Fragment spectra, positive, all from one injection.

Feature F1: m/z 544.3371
86.097=18.3 "C5H12N+"
104.107=100.0 "C5H14NO+"
146.982=17.6 "C2H5NaO4P+"
485.264=25.8 "C23H43NaO7P+"
544.338=6.7 "C26H52NNaO7P+ precursor"
Assignment: [M+Na]+ of LPC 18:1, C26H52NO7P; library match, given at the level the spectrum supports. Compound class: lysophosphatidylcholine. Retention 387 s.

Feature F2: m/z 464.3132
56.050=4.6 "C3H6N+"
67.055=6.5 "C5H7+"
69.070=6.3 "C5H9+"
70.065=5.2 "C4H8N+"
81.070=10.9 "C6H9+"
83.086=6.8 "C6H11+"
84.081=8.3 "C5H10N+"
95.086=10.6 "C7H11+"
98.984=6.3 "H4O4P+"
109.101=6.1 "C8H13+"
155.011=6.4 "C3H8O5P+"
292.300=100.0 "C20H38N+"
293.303=10.1
310.310=59.0 "C20H40NO+"
311.313=5.9
390.278=6.4 "C20H41NO4P+"
446.303=24.8 "C23H45NO5P+"
464.314=21.1 "C23H47NO6P+ precursor"
Assignment: Likely formula C23H46NO6P ([M+H]+, ion C23H47NO6P+). Likely class: Glycerophospholipids. Estimated probability 0.98. Retention 388 s.
Structure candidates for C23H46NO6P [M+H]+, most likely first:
  CCCCCC=CCC=CCCCCCCCCNCCOP(=O)(O)OCC(O)CO (in silico) (0.13)
  other (0.87)

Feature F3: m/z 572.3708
60.081=5.4 "C3H10N+"
86.097=22.9 "C5H12N+"
88.039=3.4
104.107=83.8 "C5H14NO+"
125.000=7.2 "C2H6O4P+"
184.073=100.0 "C5H15NO4P+"
572.370=6.6 "C30H55NO7P+ precursor"
Assignment: Level 3: LPC 22:4 | C30H54NO7P | [M+H]+. Double-bond position and branching are not determined. Retention 390 s.

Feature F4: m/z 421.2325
55.038=1.6
102.855=1.8
108.134=2.0
146.982=48.5 "C2H5NaO4P+"
173.223=2.0
203.044=8.3 "C6H13NaO4P+"
221.055=15.6 "C6H15NaO5P+"
291.197=1.9
321.144=34.8 "C12H27NaO6P+"
322.144=3.2
421.232=100.0 "C18H39NaO7P+ precursor"
Assignment: Likely formula C18H39O7P ([M+Na]+, ion C18H39NaO7P+). Likely class: Organic phosphoric acids and derivatives. Estimated probability 1.00. Retention 394 s.
Structure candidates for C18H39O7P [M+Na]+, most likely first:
  Tri(butoxyethyl)phosphate, CCCCOCCOP(=O)(OCCOCCCC)OCCOCCCC (0.17)
  other (0.83)

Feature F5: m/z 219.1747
57.070=16.4 "C4H9+"
91.055=1.5 "C7H7+"
107.085=2.0 "C8H11+"
122.837=1.7
135.117=1.8 "C10H15+"
163.112=3.7 "C11H15O+"
175.873=2.1
203.144=3.7 "C14H19O+"
219.175=100.0 "C15H23O+ precursor"
Assignment: Likely formula C15H22O ([M+H]+, ion C15H23O+). Estimated probability 0.95. Retention 394 s.
Structure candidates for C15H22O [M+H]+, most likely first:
  3,5-Di-tert-butylbenzaldehyde, CC(C)(C)c1cc(C=O)cc(C(C)(C)C)c1 (0.13)
  other (0.87)

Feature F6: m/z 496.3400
56.895=3.5
65.056=3.7
86.097=26.9 "C5H12N+"
104.107=87.6 "C5H14NO+"
110.067=4.2
184.073=100.0 "C5H15NO4P+"
496.341=6.2 "C24H51NO7P+ precursor"
Assignment: [M+H]+ of LPC 16:0, C24H50NO7P (rule-based lipid annotation). Branching and the place of the chain on the backbone are not determined. Retention 396 s.

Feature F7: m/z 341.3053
55.055=2.7 "C4H7+"
57.034=21.2 "C3H5O+"
57.070=60.0 "C4H9+"
67.055=10.4 "C5H7+"
69.070=14.2 "C5H9+"
71.086=48.3 "C5H11+"
81.070=16.0 "C6H9+"
83.086=11.6 "C6H11+"
85.028=4.4 "C4H5O2+"
85.101=34.6 "C6H13+"
95.086=28.9 "C7H11+"
97.101=13.0 "C7H13+"
103.075=2.8 "C5H11O2+"
109.101=15.8 "C8H13+"
111.117=7.3 "C8H15+"
123.117=4.3 "C9H15+"
285.279=7.7 "C18H37O2+"
341.305=100.0 "C21H41O3+ precursor"
Assignment: Composition C21H41O3+; not identified further. Likely class: Glycerolipids. Estimated probability 1.00. Retention 398 s.

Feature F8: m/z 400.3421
60.081=11.8 "C3H10N+"
85.029=100.0 "C4H5O2+"
144.102=3.2
341.269=5.3 "C20H37O4+"
400.342=35.4 "C23H46NO4+ precursor"
Assignment: Composition C23H46NO4+; not identified further. Estimated probability 1.00. Retention 399 s.

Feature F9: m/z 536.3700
59.912=3.1
60.081=5.9 "C3H10N+"
86.097=20.3 "C5H12N+"
99.875=4.0
104.107=96.0 "C5H14NO+"
111.036=5.6
114.970=4.4
173.080=5.3 "C8H13O4+"
184.073=100.0 "C5H15NO4P+"
213.957=5.7
269.982=6.8
475.748=5.7
Assignment: Lipid: LPC 19:1 (C27H54NO7P, [M+H]+). Double-bond position and branching are not determined. Retention 400 s.

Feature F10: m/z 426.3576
60.081=13.4 "C3H10N+"
85.029=100.0 "C4H5O2+"
144.102=3.4
426.358=36.2 "C25H48NO4+ precursor"
Assignment: Composition C25H48NO4+; not identified further. Likely class: Fatty Acyls. Estimated probability 1.00. Retention 408 s.

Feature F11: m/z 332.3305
57.070=2.8 "C4H9+"
58.066=21.0 "C3H8N+"
62.957=1.7
67.055=2.2 "C5H7+"
71.086=2.3 "C5H11+"
76.100=1.8
81.070=3.3 "C6H9+"
91.054=53.9 "C7H7+"
95.085=2.0
114.135=1.8
240.099=1.8
240.269=20.7 "C16H34N+"
285.851=2.0
308.868=2.9
314.031=2.2
332.331=100.0 "C23H42N+ precursor"
Assignment: Benzyl-dimethyl-tetradecylammonium, CCCCCCCCCCCCCC[N+](C)(C)Cc1ccccc1 or a close isomer (C23H42N, [M]+). Estimated probability 0.94. Retention 413 s.
Structure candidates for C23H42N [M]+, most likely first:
  Benzyl-dimethyl-tetradecylammonium, CCCCCCCCCCCCCC[N+](C)(C)Cc1ccccc1 (0.94)
  other (0.06)

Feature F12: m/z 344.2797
57.070=3.9 "C4H9+"
60.045=28.0 "C2H6NO+"
81.070=4.2 "C6H9+"
88.039=12.9 "C3H6NO2+"
95.086=3.1 "C7H11+"
106.050=100.0 "C3H8NO3+"
Assignment: [M+H]+, C19H37NO4, CCCCCCCCCCCCCCCC(=O)NC(CO)C(=O)O, Ser-C16:0 [level 2] Chain isomers are possible. Retention 416 s.

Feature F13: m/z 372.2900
62.061=100.0 "C2H8NO+"
67.055=16.0 "C5H7+"
71.086=4.9 "C5H11+"
79.055=6.5 "C6H7+"
81.070=10.2 "C6H9+"
89.060=16.2
93.070=10.0 "C7H9+"
105.070=8.8 "C8H9+"
109.101=5.2 "C8H13+"
117.070=5.0 "C9H9+"
121.101=6.7 "C9H13+"
131.085=6.4 "C10H11+"
133.102=6.8 "C10H13+"
145.102=5.2 "C11H13+"
159.117=6.5 "C12H15+"
283.264=7.1 "C18H35O2+"
311.237=8.0 "C22H31O+"
372.289=29.9 "C24H38NO2+ precursor"
Assignment: Fragments are those of a N-acylethanolamine. Mass fits NAE 22:6, C24H37NO2, as [M+H]+. Retention 417 s.

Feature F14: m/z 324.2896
62.060=100.0 "C2H8NO+"
67.055=4.6 "C5H7+"
81.070=4.5 "C6H9+"
95.085=10.7 "C7H11+"
109.101=3.8
306.279=3.3
324.290=16.1 "C20H38NO2+ precursor"
Assignment: Lipid NAE 18:2 (C20H37NO2, [M+H]+); chains and positions are not fixed. Estimated probability 0.97. Retention 417 s.

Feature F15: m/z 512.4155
89.060=100.0 "C4H9O2+"
133.086=66.3 "C6H13O3+"
177.112=16.0 "C8H17O4+"
327.201=26.1 "C14H31O8+"
Assignment: Likely formula C26H54O8 ([M+NH4]+, ion C26H58NO8+). Likely class: Organooxygen compounds. Estimated probability 0.96. Retention 418 s.
Structure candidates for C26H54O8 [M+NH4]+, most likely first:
  Dodecylheptaglycol, CCCCCCCCCCCCOCCOCCOCCOCCOCCOCCOCCO (0.30)
  CCCCCCCCCCC(C)OCCOCCOCCOCCOCCOCCOCCO (in silico) (0.05)
  other (0.65)

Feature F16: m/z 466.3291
84.081=10.2 "C5H10N+"
155.010=6.9 "C3H8O5P+"
294.315=100.0 "C20H40N+"
295.319=10.5
312.326=46.2 "C20H42NO+"
313.329=5.0
392.292=5.2 "C20H43NO4P+"
448.318=17.1 "C23H47NO5P+"
466.329=17.9 "C23H49NO6P+ precursor"
Assignment: Likely formula C23H48NO6P ([M+H]+, ion C23H49NO6P+). Estimated probability 0.96. Retention 419 s.
Structure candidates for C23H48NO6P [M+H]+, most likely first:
  CCCCCCCCC=CCCCCCCCCNCCOP(=O)(O)OCC(O)CO (in silico) (0.09)
  other (0.91)

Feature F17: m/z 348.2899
62.060=100.0 "C2H8NO+"
67.055=8.2 "C5H7+"
81.070=10.1 "C6H9+"
91.054=7.9 "C7H7+"
93.070=10.5 "C7H9+"
95.086=9.6 "C7H11+"
107.086=6.8 "C8H11+"
119.085=10.3 "C9H11+"
121.101=7.1 "C9H13+"
133.101=5.5 "C10H13+"
147.117=7.2 "C11H15+"
203.178=7.3
214.097=5.3
245.225=7.2 "C18H29+"
267.854=5.6
269.226=10.6 "C20H29+"
287.237=10.9 "C20H31O+"
348.290=31.0 "C22H38NO2+ precursor"
Assignment: Level 3: NAE 20:4 | C22H37NO2 | [M+H]+. Retention 419 s.

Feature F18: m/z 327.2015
67.055=5.4 "C5H7+"
68.903=4.5
69.070=4.9 "C5H9+"
77.006=20.9
89.060=100.0 "C4H9O2+ from *CCOCCO"
93.070=6.6 "C7H9+"
95.016=35.1
133.086=51.3 "C6H13O3+ from *CCOCCOCCO"
152.173=5.7
172.161=5.9
177.112=7.4 "C8H17O4+ from *CCOCCOCCOCCO"
263.893=6.9
293.063=6.6
Assignment: C14H30O8, seen as [M+H]+; assigned to heptaethylene glycol, OCCOCCOCCOCCOCCOCCOCCO. Estimated probability 0.94. Retention 420 s.
Structure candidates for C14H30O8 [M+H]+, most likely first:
  heptaethylene glycol, OCCOCCOCCOCCOCCOCCOCCO (0.94)
  other (0.06)

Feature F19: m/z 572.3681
86.096=19.1 "C5H12N+"
104.107=100.0 "C5H14NO+"
146.982=17.0 "C2H5NaO4P+"
513.294=25.1 "C25H47NaO7P+"
514.299=3.2
Assignment: Likely formula C28H56NO7P ([M+Na]+, ion C28H56NNaO7P+). Estimated probability 0.98. Retention 421 s.

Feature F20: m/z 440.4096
57.070=2.7
62.061=19.2 "C2H8NO+"
81.070=3.9 "C6H9+"
85.065=4.2 "C5H9O+"
102.092=17.2 "C5H12NO+"
123.117=3.2
283.263=57.5 "C18H35O2+"
300.288=10.5
340.280=3.4
340.321=89.1 "C21H42NO2+"
341.325=8.2
440.410=100.0 "C27H54NO3+ precursor"
Assignment: Likely formula C27H53NO3 ([M+H]+, ion C27H54NO3+). Estimated probability 0.98. Retention 423 s.
Structure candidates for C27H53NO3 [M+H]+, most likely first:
  CCCCCCCCCCCCCCCC(=O)OCCN1C(C)(C)CC(O)CC1(C)C (in silico) (0.20)
  other (0.80)

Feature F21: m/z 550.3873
85.029=3.8
86.097=23.0 "C5H12N+"
104.107=77.3 "C5H14NO+"
125.000=7.0 "C2H6O4P+"
184.073=100.0 "C5H15NO4P+"
217.065=3.8
241.905=3.7
311.992=3.4
355.888=4.0
532.372=4.1
550.387=6.2 "C28H57NO7P+ precursor"
Assignment: LPC 20:1, C28H56NO7P, [M+H]+; lysophosphatidylcholine by its class-specific fragments. Double-bond position and branching are not determined. Retention 424 s.

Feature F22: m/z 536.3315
55.055=4.9 "C4H7+"
69.070=10.6 "C5H9+"
71.086=4.9 "C5H11+"
81.070=4.5 "C6H9+"
83.066=5.1
83.086=5.4 "C6H11+"
95.085=19.4 "C7H11+"
97.101=7.8 "C7H13+"
121.101=4.4 "C9H13+"
160.857=4.3
315.969=5.3
395.315=100.0 "C24H43O4+"
396.321=5.7
446.449=4.6
491.271=5.2
Assignment: Composition C26H51NO8P+; not identified further. Likely class: Glycerophospholipids. Estimated probability 0.98. Retention 427 s.

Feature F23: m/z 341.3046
55.055=3.2 "C4H7+"
57.034=3.3 "C3H5O+"
57.070=37.2 "C4H9+"
67.055=7.3 "C5H7+"
69.070=11.7 "C5H9+"
71.086=36.5 "C5H11+"
81.070=17.7 "C6H9+"
83.086=12.5 "C6H11+"
85.101=19.6 "C6H13+"
86.060=4.4
93.070=2.6 "C7H9+"
95.085=21.9 "C7H11+"
97.101=12.8 "C7H13+"
109.101=12.5 "C8H13+"
111.117=2.9 "C8H15+"
123.117=3.4 "C9H15+"
213.164=2.9
341.305=100.0 "C21H41O3+ precursor"
Assignment: Composition C21H41O3+; not identified further. Likely class: Glycerolipids. Estimated probability 1.00. Retention 428 s.

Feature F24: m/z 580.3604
57.070=16.8 "C4H9+"
69.070=6.3 "C5H9+"
71.049=47.9 "C4H7O+"
71.086=17.3 "C5H11+"
81.070=6.9 "C6H9+"
83.086=7.2 "C6H11+"
85.101=10.7 "C6H13+"
95.086=13.3 "C7H11+"
97.101=8.2 "C7H13+"
99.044=43.8 "C5H7O2+"
109.101=7.5 "C8H13+"
124.076=3.8
173.081=7.4 "C8H13O4+"
283.961=6.2
341.307=3.3
439.342=100.0 "C26H47O5+"
440.344=12.1
Assignment: Composition C28H55NO9P+; not identified further. Likely class: Glycerophospholipids. Estimated probability 1.00. Retention 433 s.

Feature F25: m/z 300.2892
57.070=6.9 "C4H9+"
62.060=100.0 "C2H8NO+"
71.086=5.8 "C5H11+"
85.101=3.5 "C6H13+"
95.086=4.2 "C7H11+"
282.279=3.2 "C18H36NO+"
283.263=11.3 "C18H35O2+"
300.289=10.7 "C18H38NO2+ precursor"
Assignment: Palmitoylethanolamide, C18H37NO2, [M+H]+, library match (level 2). SMILES CCCCCCCCCCCCCCCC(=O)NCCO Shorthand NAE 16:0. The spectrum does not place double bonds or branches. Retention 433 s.

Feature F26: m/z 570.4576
87.044=3.3
89.060=100.0 "C4H9O2+"
133.086=64.2 "C6H13O3+"
177.112=18.5 "C8H17O4+"
371.228=17.2 "C16H35O9+"
Assignment: Likely formula C29H60O9 ([M+NH4]+, ion C29H64NO9+). Likely class: Organooxygen compounds. Estimated probability 0.96. Retention 440 s.
Structure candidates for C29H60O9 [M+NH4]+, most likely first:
  CCCCCCCCCCCC(C)OCCOCCOCCOCCOCCOCCOCCOCCO (0.26)
  CCCCCCCCCCCCCOCCOCCOCCOCCOCCOCCOCCOCCO (0.14)
  CCCCCCCCCCC(CC)OCCOCCOCCOCCOCCOCCOCCOCCO (in silico) (0.04)
  CCCCCCC(CCCCCC)OCCOCCOCCOCCOCCOCCOCCOCCO (in silico) (0.03)
  other (0.53)

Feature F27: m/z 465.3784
89.060=100.0
133.086=57.1
177.112=14.3
239.148=19.7 "C10H23O6+"
283.175=9.3 "C12H27O7+"
294.315=8.5
Assignment: Likely formula C25H52O7 ([M+H]+, ion C25H53O7+). Likely class: Organooxygen compounds. Estimated probability 0.98. Retention 443 s.
Structure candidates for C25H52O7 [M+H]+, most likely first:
  CCCCCCCCCCCCCOCCOCCOCCOCCOCCOCCO (0.18)
  CCCCCCCCCCCC(C)OCCOCCOCCOCCOCCOCCO (in silico) (0.09)
  other (0.73)

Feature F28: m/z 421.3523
89.060=100.0
98.984=4.7
133.086=55.7
151.096=5.0 "C6H15O4+"
155.010=13.6
177.111=7.6
195.123=15.0 "C8H19O5+"
239.149=24.3 "C10H23O6+"
Assignment: Likely formula C23H48O6 ([M+H]+, ion C23H49O6+). Likely class: Organooxygen compounds. Estimated probability 0.93. Retention 444 s.
Structure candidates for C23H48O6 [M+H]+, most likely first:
  2-[2-[2-[2-(2-tridecoxyethoxy)ethoxy]ethoxy]ethoxy]ethanol, CCCCCCCCCCCCCOCCOCCOCCOCCOCCO (0.12)
  CCCCCCCCCCCC(C)OCCOCCOCCOCCOCCO (in silico) (0.03)
  other (0.85)

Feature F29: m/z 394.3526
69.070=4.0 "C5H9+"
81.070=3.2
83.086=3.3
89.060=100.0
95.086=3.5
107.070=7.6 "C4H11O3+"
133.086=41.3
151.097=7.0 "C6H15O4+"
177.112=6.9
184.073=3.4
195.123=94.1 "C8H19O5+"
Assignment: Likely formula C21H44O5 ([M+NH4]+, ion C21H48NO5+). Likely class: Organooxygen compounds. Estimated probability 0.98. Retention 445 s.
Structure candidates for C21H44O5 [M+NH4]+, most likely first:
  2-[2-[2-(2-tridecoxyethoxy)ethoxy]ethoxy]ethanol, CCCCCCCCCCCCCOCCOCCOCCOCCO (0.13)
  2-[2-[2-(2-tridecan-7-yloxyethoxy)ethoxy]ethoxy]ethanol, CCCCCCC(CCCCCC)OCCOCCOCCOCCO (0.06)
  CCCCCCCCCCCC(C)OCCOCCOCCOCCO (in silico) (0.04)
  other (0.77)

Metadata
Organism or sample type: Mus musculus
MS platform: Q Exactive
Study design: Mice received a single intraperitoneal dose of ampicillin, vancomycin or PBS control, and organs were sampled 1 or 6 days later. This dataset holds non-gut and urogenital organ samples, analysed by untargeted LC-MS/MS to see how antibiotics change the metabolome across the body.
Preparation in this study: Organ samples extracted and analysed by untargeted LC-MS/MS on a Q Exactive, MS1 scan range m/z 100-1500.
Material: brain
Sex: female
Title: ABX 3D Mouse Plates 22-28
Keywords: 3DMouse
